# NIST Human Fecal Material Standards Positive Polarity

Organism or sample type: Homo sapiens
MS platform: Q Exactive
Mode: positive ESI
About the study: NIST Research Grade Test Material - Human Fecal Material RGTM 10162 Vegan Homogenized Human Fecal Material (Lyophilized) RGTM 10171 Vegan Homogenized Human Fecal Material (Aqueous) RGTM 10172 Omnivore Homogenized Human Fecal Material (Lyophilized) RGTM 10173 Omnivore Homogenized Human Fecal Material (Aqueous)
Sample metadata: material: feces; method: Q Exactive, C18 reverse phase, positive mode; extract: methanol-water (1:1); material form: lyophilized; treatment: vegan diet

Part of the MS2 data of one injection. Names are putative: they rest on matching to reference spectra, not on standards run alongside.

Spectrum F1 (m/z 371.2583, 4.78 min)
minor: 90.9767,95.0856 [C7H11+],107.0857 [C8H11+],133.1015 [C10H13+],148.1205,159.1170 [C12H15+],161.1325 [C12H17+],199.1488 [C15H19+],213.1640 [C16H21+],268.2636,307.2427 [C23H31+ (loss of CH2O2 + H2O)],326.2559,353.2475 [C24H33O2+ (loss of H2O)]
major: 145.1015 [C11H13+],355.2634,371.2583 [precursor]
dominant: 147.1171 [C11H15+],325.2528 [C23H33O+ (loss of CH2O2)]
Assignment: The ion is C24H35O3+. Likely class: Steroids and steroid derivatives.

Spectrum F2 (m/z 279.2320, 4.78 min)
minor: 83.0858 [C6H11+],85.1014 [C6H13+],99.0806 [C6H11O+],107.0857 [C8H11+],113.0965 [C7H13O+],121.1015 [C9H13+],123.1171 [C9H15+],149.1328 [C11H17+],243.2103 [C18H27+ (loss of 2 H2O)],261.2215 [C18H29O+ (loss of H2O)]
major: 67.0546 [C5H7+],71.0859 [C5H11+],109.1014 [C8H13+],135.0808 [C9H11O+],147.1173 [C11H15+]
dominant: 81.0701 [C6H9+],95.0856 [C7H11+],279.2322 [precursor]
Assignment: The ion is C18H31O2+. Likely class: Fatty Acyls.

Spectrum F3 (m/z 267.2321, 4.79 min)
minor: 55.0548 [C4H7+],69.0702 [C5H9+],71.0496 [C4H7O+],79.0546 [C6H7+],83.0857 [C6H11+],93.0701 [C7H9+],97.1014 [C7H13+],107.0858 [C8H11+],121.1015 [C9H13+],123.1172 [C9H15+],226.2532,267.2323 [precursor]
major: 67.0546 [C5H7+],109.1015 [C8H13+],135.1172 [C10H15+],149.1328 [C11H17+]
dominant: 81.0701 [C6H9+],95.0857 [C7H11+]
Assignment: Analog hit: FA 18:2;O | [M+H-H2O]+ | delta -12.0000 | -C. Ion formula C17H31O2+. The scaffold is a hypothesis.

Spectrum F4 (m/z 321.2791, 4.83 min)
minor: 69.0703 [C5H9+],79.0545 [C6H7+],83.0858 [C6H11+],87.0442 [C4H7O2+],93.0700 [C7H9+],105.0701 [C8H9+],107.0858 [C8H11+],119.0859 [C9H11+],123.1171 [C9H15+],133.1017 [C10H13+],321.2790 [precursor]
major: 67.0546 [C5H7+],109.1014 [C8H13+],113.0600 [C6H9O2+],121.1015 [C9H13+],135.1172 [C10H15+]
dominant: 81.0701 [C6H9+],95.0856 [C7H11+]
Assignment: The ion is C21H37O2+.

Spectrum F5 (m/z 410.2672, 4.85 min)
trace: 69.0452,69.0704 [C5H9+],70.0656 [C4H8N+],81.0704 [C6H9+],83.0859 [C6H11+],84.0810 [C5H10N+],95.0858 [C7H11+],105.0702 [C8H9+],107.0858 [C8H11+],155.0109 [C3H8O5P+],161.1328 [C12H17+],257.2675,336.2301 [C16H35NO4P+ (loss of C3H6O2)]
minor: 239.2566,392.2572 [C19H39NO5P+ (loss of H2O)],410.2664 [precursor]
major: 256.2638 [C16H34NO+]
dominant: 238.2531 [C16H32N+]
Assignment: [M+H]+ of LPE O-14:1, C19H40NO6P.

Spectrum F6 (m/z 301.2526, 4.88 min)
minor: 88.0758,93.0700 [C7H9+],107.0493 [C7H7O+],123.1171 [C9H15+],131.0858 [C10H11+],133.1015 [C10H13+],135.1171 [C10H15+],145.1014 [C11H13+],147.1173 [C11H15+]
major: 69.0703 [C5H9+],81.0337 [C5H5O+],109.1015 [C8H13+],112.0760,121.1014 [C9H13+],301.2531 [precursor]
dominant: 67.0546 [C5H7+],81.0701 [C6H9+],95.0856 [C7H11+]
Assignment: The ion is C21H33O+.

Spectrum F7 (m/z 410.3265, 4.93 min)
trace: 81.0701 [C6H9+],95.0856 [C7H11+],107.0857 [C8H11+],109.1014 [C8H13+],121.1014 [C9H13+],135.1171 [C10H15+],147.1171 [C11H15+],149.1327 [C11H17+],161.1326 [C12H17+],175.1484 [C13H19+],195.1385 [C12H19O2+],215.1796 [C16H23+],221.1538 [C14H21O2+],247.1695,321.2578 [C24H33+ (loss of H11NO4)]
minor: 339.2684 [C24H35O+ (loss of H9NO3)]
major: 358.2824
dominant: 357.2791 [C24H37O2+ (loss of 2 H2O + NH3)]
Assignment: Putatively Deoxycholic acid (C24H40O4, [M+NH4]+): CC(CCC(=O)O)C1CCC2C3CCC4CC(O)CCC4(C)C3CC(O)C12C The spectrum does not separate it from ChenoDeoxyCholic acid (CC(CCC(=O)O)C1CCC2C3C(O)CC4CC(O)CCC4(C)C3CCC12C). (Lipids and lipid-like molecules / Steroids and steroid derivatives)

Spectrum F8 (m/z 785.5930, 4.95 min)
trace: 81.0701 [C6H9+],95.0856 [C7H11+],121.1014 [C9H13+],135.1172 [C10H15+],147.1171 [C11H15+],149.1328 [C11H17+],161.1326 [C12H17+],175.1484 [C13H19+],189.1642 [C14H21+],195.1385 [C12H19O2+],215.1797 [C16H23+],221.1539 [C14H21O2+],243.2109 [C18H27+],247.1695 [C16H23O2+],321.2579 [C24H33+]
minor: 339.2686 [C24H35O+],358.2824
dominant: 357.2791 [C24H37O2+]
Assignment: The ion is C48H81O8+. Likely class: Steroids and steroid derivatives.
Chance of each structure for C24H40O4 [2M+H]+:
Deoxycholic acid, CC(CCC(=O)O)C1CCC2C3CCC4CC(O)CCC4(C)C3CC(O)C12C 30%
ChenoDeoxyCholic acid, CC(CCC(=O)O)C1CCC2C3C(O)CC4CC(O)CCC4(C)C3CCC12C 13%
Hyodeoxycholic acid, CC(CCC(=O)O)C1CCC2C3CC(O)C4CC(O)CCC4(C)C3CCC12C 5%
CC(CCC(=O)O)C1CCC2C3CCC4CC(O)CCC4(C)C3C(O)CC12C 4%
1beta,3alpha-Dihydroxy-5beta-cholan-24-oic Acid, CC(CCC(=O)O)C1CCC2C3CCC4CC(O)CC(O)C4(C)C3CCC12C 3%
something else 45%

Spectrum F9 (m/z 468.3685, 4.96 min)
trace: 81.0701 [C6H9+],95.0856 [C7H11+],97.1013 [C7H13+],107.0858 [C8H11+],109.1015 [C8H13+],133.1016 [C10H13+],135.1172 [C10H15+],147.1172 [C11H15+],213.1642 [C16H21+],227.1798 [C17H23+],241.1954 [C18H25+],255.2111 [C19H27+]
minor: 145.1015 [C11H13+],159.1170 [C12H15+],415.3210 [C27H43O3+ (loss of 2 H2O + NH3)],416.3243
major: 398.3139
dominant: 397.3105 [C27H41O2+ (loss of H9NO3)]
Assignment: [M+NH4]+, C27H46O5, CC(CCCC(C)C1CCC2C3C(O)CC4CC(O)CCC4(C)C3CC(O)C12C)C(=O)O, trihydroxycholestanoic acid [level 2]. Compound class: Steroids and steroid derivatives.

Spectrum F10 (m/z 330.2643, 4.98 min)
trace: 83.0857 [C6H11+],93.0701 [C7H9+],95.0856 [C7H11+],99.0807 [C6H11O+],107.0858 [C8H11+],121.1014 [C9H13+],135.1173 [C10H15+],161.1326 [C12H17+],169.1226 [C10H17O2+]
minor: 67.0546 [C5H7+],71.0858 [C5H11+],81.0701 [C6H9+],109.1014 [C8H13+],141.1278 [C9H17O+],278.2201,296.2304
major: 277.2164 [C18H29O2+ (loss of 2 H2O + NH3)]
dominant: 295.2270 [C18H31O3+ (loss of H2O + NH3)]
Assignment: C18H36NO4+; most likely C18H32O4 as [M+NH4]+. No structure assigned.
Chance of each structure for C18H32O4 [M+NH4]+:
CCCCCC(=O)CCCC(=O)CCCCCCCC(=O)O (in silico) 7%
something else 93%

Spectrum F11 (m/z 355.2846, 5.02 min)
major: 69.0703 [C5H9+],79.0545 [C6H7+],95.0492 [C6H7O+],95.0857 [C7H11+],97.0649 [C6H9O+],107.0858 [C8H11+],109.1014 [C8H13+],111.0807 [C7H11O+],121.1015 [C9H13+],133.1016 [C10H13+],149.1327 [C11H17+],151.1121 [C10H15O+],159.1171 [C12H15+],277.2532 [C19H33O+ (loss of C2H6O3)]
dominant: 67.0546 [C5H7+],81.0701 [C6H9+],93.0700 [C7H9+],135.1172 [C10H15+]
Assignment: C21H39O4+; most likely C21H38O4 as [M+H]+. No structure assigned.

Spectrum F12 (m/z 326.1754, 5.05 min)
trace: 70.0655 [C4H8N+],99.0635,103.0544 [C8H7+],124.0761 [C7H10NO+],132.0529,135.0444 [C8H7O2+],150.0916 [C9H12NO+],166.1184,227.1068 [C15H15O2+ (loss of C5H9NO)],255.1018 [C16H15O3+ (loss of C4H9N)]
minor: 72.0811 [C4H10N+]
major: 131.0495 [C9H7O+],161.0599 [C10H9O2+],165.1151 [C10H15NO+•],326.1754 [precursor]
dominant: 98.0602 [C5H8NO+]
Assignment: The ion is C20H24NO3+. Likely class: Benzodioxoles.

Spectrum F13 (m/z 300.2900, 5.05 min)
trace: 57.0704 [C4H9+],67.0546 [C5H7+],69.0703 [C5H9+],71.0859 [C5H11+],81.0337 [C5H5O+],85.1014 [C6H13+],109.1015 [C8H13+],112.0759 [C6H10NO+],121.1015 [C9H13+],123.1171 [C9H15+],133.1015 [C10H13+],137.1330 [C10H17+],282.2795 [C18H36NO+ (loss of H2O)]
minor: 58.0656 [C3H8N+],81.0701 [C6H9+],95.0857 [C7H11+],104.0708 [C4H10NO2+]
dominant: 300.2900 [precursor]
Assignment: The ion is C18H38NO2+.

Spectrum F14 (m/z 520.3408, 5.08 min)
trace: 60.0812 [C3H10N+],105.1105,125.0001 [C2H6O4P+],185.0772
minor: 86.0966 [C5H12N+]
dominant: 104.1071 [C5H14NO+],184.0738 [C5H15NO4P+]
Assignment: Fragments are those of a lysophosphatidylcholine. Mass fits LPC 18:2, C26H50NO7P, as [M+H]+.

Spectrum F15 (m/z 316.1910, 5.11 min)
trace: 69.0703,71.0859,81.0337,81.0701 [C6H9+],84.0810 [C5H10N+],87.0999,99.0806,136.0478,168.1385,187.0759 [C12H11O2+]
minor: 112.0759 [C6H10NO+],194.1545 [C12H20NO+],213.0914 [C14H13O2+],231.1017 [C14H15O3+ (loss of C5H11N)]
major: 316.1910 [precursor]
dominant: 86.0966 [C5H12N+],135.0444 [C8H7O2+]
Assignment: C19H25NO3, [M+H]+: piperettine or an isomer (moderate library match). O=C(CCCCC=Cc1ccc2c(c1)OCO2)N1CCCCC1. Belongs to Organoheterocyclic compounds / Benzodioxoles.

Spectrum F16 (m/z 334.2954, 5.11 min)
minor: 161.1328
major: 57.0704 [C4H9+],67.0546 [C5H7+],69.0702 [C5H9+],71.0859 [C5H11+],109.1014 [C8H13+],111.1171,121.1015,123.1170,155.1433,245.2267 [C18H29+ (loss of H11NO4)],263.2372 [C18H31O+ (loss of H9NO3)],281.2479 [C18H33O2+ (loss of 2 H2O + NH3)]
dominant: 81.0701 [C6H9+],83.0857 [C6H11+],95.0856 [C7H11+],97.1013 [C7H13+],299.2582 [C18H35O3+ (loss of H2O + NH3)]
Assignment: C18H36O4, [M+NH4]+: 9,10-Dihydroxystearic acid or an isomer (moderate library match). C(CCC)CCCCC(O)C(O)CCCCCCCC(=O)O Chain, branch and double-bond positions are not determined. Belongs to Lipids and lipid-like molecules > Fatty Acyls.

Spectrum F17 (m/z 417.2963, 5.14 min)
trace: 81.0701 [C6H9+],83.0857 [C6H11+],97.1013 [C7H13+],146.0644,163.0713 [C5H11N2O4+],187.0716 [C7H11N2O4+],284.2586 [C17H34NO2+],313.2570,381.2755 [C21H37N2O4+ (loss of 2 H2O)],400.2901
minor: 60.0449 [C2H6NO+],116.0345 [C4H6NO3+],237.2215 [C16H29O+],266.2482 [C17H32NO+],312.2535 [C18H34NO3+],399.2857 [C21H39N2O5+ (loss of H2O)]
major: 106.0501 [C3H8NO3+]
dominant: 145.0612 [C5H9N2O3+]
Assignment: C21H41N2O6+; most likely C21H40N2O6 as [M+H]+. No structure assigned. Likely class: Carboxylic acids and derivatives.
Chance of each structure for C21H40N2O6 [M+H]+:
CCCCCCCCCCCCCC(O)CC(=O)NCC(=O)NC(CO)C(=O)O (in silico) 15%
CC(C)CCCCCCCCCCC(O)CC(=O)NCC(=O)NC(CO)C(=O)O (in silico) 6%
something else 79%

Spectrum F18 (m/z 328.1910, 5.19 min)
trace: 68.0624,107.0857 [C8H11+],132.0528,135.0444 [C8H7O2+],162.0631,187.0757 [C12H11O2+],227.1068 [C15H15O2+],229.1225 [C15H17O2+ (loss of C5H9NO)]
minor: 57.0704 [C4H9+],103.0544 [C8H7+],167.1307
major: 161.0598 [C10H9O2+],328.1909 [precursor]
dominant: 131.0495 [C9H7O+]
Assignment: The ion is C20H26NO3+. Likely class: Benzodioxoles.

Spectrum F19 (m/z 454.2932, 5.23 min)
trace: 57.0704 [C4H9+],71.0859 [C5H11+],81.0701 [C6H9+],85.1013 [C6H13+],95.0857 [C7H11+],109.1014 [C8H13+],175.1235,282.2794 [C18H36NO+]
minor: 62.0605 [C2H8NO+],155.0108 [C3H8O5P+],314.2774
dominant: 313.2740 [C19H37O3+]
Assignment: [M+H]+ of LPE 16:0, C21H44NO7P (rule-based lipid annotation).

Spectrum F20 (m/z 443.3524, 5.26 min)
trace: 81.0702 [C6H9+],95.0857 [C7H11+],107.0858 [C8H11+],109.1012 [C8H13+],121.1015 [C9H13+],133.1015 [C10H13+],147.1172 [C11H15+],157.1015 [C12H13+],159.1169 [C12H15+],189.1277 [C13H17O+]
minor: 149.0964 [C10H13O+],166.0946,253.1952 [C19H25+]
major: 271.2059 [C19H27O+]
dominant: 165.0913 [C10H13O2+]
Assignment: Ion formula probably C29H47O3+.
